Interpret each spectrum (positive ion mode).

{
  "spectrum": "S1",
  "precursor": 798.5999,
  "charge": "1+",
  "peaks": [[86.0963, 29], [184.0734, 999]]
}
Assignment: Ion formula probably C45H85NO8P+. It comes off at 13.2 min. CE 30.
Peak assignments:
- 184.0734 C5H15NO4P+

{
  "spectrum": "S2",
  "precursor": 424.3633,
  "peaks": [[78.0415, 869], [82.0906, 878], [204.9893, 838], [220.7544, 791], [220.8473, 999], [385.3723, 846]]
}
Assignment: No annotation. It comes off at 13.2 min. CE 30.

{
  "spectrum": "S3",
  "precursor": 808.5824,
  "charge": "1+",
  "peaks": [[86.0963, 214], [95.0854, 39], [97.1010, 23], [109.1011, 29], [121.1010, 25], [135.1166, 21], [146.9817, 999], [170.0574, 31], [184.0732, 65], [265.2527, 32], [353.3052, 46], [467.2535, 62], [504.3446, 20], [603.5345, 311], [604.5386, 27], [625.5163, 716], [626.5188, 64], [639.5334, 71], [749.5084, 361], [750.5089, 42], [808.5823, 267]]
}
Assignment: The ion is C44H84NNaO8P+. Class: Glycerophospholipids. It comes off at 13.1 min. CE 30.
Peak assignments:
- 86.0963 C5H12N+
- 146.9817 C2H5NaO4P+
- 353.3052 C22H41O3+
- 467.2535 C23H41NaO6P+
- 603.5345 C39H71O4+
- 639.5334 C42H71O4+
- 749.5084 C41H75NaO8P+
- 808.5823 C44H84NNaO8P+ precursor

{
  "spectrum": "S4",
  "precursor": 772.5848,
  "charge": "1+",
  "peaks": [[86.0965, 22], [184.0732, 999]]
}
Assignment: Likely formula C43H82NO8P ([M+H]+, ion C43H83NO8P+). Class: Glycerophospholipids. It comes off at 13.1 min. CE 30.
Peak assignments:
- 184.0732 C5H15NO4P+

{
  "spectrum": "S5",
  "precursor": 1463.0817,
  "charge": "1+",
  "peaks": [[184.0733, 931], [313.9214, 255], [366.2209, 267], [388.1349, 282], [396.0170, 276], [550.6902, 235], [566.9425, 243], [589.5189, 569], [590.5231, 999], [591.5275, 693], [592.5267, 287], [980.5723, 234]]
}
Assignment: No confident match or formula. It comes off at 13.2 min. CE 30.

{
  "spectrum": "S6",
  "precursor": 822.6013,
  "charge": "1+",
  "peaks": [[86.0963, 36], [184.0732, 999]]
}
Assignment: Ion formula probably C47H85NO8P+. It comes off at 13.1 min. CE 30.
Peak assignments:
- 184.0732 C5H15NO4P+

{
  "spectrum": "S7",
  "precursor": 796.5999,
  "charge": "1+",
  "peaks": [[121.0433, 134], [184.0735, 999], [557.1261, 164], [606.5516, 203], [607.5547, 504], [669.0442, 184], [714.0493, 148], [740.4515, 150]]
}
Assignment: No confident match or formula. It comes off at 13.1 min. CE 30.

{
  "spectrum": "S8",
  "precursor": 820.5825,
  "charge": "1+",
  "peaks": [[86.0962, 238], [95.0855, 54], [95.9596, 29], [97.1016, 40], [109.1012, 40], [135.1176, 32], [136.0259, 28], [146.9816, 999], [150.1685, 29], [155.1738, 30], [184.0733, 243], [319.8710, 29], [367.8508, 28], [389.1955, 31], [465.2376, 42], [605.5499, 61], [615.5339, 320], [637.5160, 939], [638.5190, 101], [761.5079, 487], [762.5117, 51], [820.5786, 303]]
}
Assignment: Ion formula probably C45H84NNaO8P+. It comes off at 13.1 min. CE 30.
Peak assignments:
- 86.0962 C5H12N+
- 95.0855 C7H11+
- 109.1012 C8H13+
- 146.9816 C2H5NaO4P+
- 465.2376 C23H39NaO6P+
- 605.5499 C39H73O4+
- 615.5339 C40H71O4+
- 761.5079 C42H75NaO8P+
- 820.5786 C45H84NNaO8P+ precursor

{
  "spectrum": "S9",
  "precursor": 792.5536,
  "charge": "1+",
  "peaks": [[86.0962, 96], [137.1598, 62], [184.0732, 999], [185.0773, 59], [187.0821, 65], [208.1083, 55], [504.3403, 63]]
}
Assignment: Ion formula probably C45H79NO8P+. It comes off at 13.1 min. CE 30.
Peak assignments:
- 86.0962 C5H12N+
- 184.0732 C5H15NO4P+

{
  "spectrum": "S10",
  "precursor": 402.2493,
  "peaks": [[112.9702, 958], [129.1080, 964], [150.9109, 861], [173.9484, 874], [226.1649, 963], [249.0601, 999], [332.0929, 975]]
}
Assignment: Unknown. It comes off at 13.1 min. CE 30.

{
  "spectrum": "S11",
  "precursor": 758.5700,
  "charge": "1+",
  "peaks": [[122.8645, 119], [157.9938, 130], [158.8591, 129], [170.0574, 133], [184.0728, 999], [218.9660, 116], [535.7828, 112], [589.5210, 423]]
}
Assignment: Fragments are those of a phosphatidylcholine. Mass fits PC 34:2, C42H80NO8P, as [M+H]+. It comes off at 13.1 min. CE 30.
Peak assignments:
- 170.0574 C4H13NO4P+
- 184.0728 C5H15NO4P+
- 589.5210 C41H67NO+•

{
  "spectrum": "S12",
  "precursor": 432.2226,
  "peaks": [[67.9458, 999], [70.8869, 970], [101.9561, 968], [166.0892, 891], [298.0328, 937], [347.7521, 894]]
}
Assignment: No confident match or formula. It comes off at 13.2 min. CE 30.

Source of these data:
Species: Caenorhabditis elegans
Mass spectrometer: Thermo Orbitrap ID-X Tribrid
Method: positive mode lipidomics, C18
Material: whole worms (day 1 adults)
Time: day 1 adult
Medium: NGM plates with OP50, 51 mM NaCl
Genotype: wild type
Sample: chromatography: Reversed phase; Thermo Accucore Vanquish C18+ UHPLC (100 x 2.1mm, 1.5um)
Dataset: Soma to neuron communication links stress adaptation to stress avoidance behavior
